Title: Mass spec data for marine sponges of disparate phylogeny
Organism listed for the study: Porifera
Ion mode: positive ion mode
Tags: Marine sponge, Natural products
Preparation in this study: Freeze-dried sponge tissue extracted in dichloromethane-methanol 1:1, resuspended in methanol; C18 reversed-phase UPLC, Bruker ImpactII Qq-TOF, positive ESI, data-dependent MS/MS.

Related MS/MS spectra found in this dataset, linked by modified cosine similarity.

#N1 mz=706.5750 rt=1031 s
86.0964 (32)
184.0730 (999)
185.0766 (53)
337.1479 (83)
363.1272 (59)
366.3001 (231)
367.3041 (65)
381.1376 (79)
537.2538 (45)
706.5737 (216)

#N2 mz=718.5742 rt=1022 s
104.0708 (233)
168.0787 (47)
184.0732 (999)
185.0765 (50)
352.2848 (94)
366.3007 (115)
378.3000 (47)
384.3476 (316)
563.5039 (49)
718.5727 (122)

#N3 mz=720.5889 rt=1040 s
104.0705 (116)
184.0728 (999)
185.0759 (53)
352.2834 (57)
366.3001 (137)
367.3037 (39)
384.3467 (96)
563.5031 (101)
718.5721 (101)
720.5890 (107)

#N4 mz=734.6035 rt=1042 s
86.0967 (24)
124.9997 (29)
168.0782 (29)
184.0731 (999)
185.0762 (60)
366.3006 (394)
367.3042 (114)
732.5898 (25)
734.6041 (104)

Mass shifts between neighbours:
N3 vs N2: delta m/z 2.0148, +H2
N4 vs N3: delta m/z 14.0146, +CH2
N3 vs N1: delta m/z 14.0140, +CH2

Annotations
N2: Lipid: PC O-32:1 (C40H80NO7P, [M+H]+).
N3: Assigned ions: 366.3001 C22H40NO3+, 184.0728 C5H15NO4P+, 104.0705 C4H10NO2+. Lipid: PC O-32:0 (C40H82NO7P, [M+H]+). Only the total of carbons and double bonds is known.
N4: Level 3: PC O-33:0 | C41H84NO7P | [M+H]+. Only the total of carbons and double bonds is known.
N1: Level 3: PC O-31:0 | C39H80NO7P | [M+H]+. Only the total of carbons and double bonds is known.
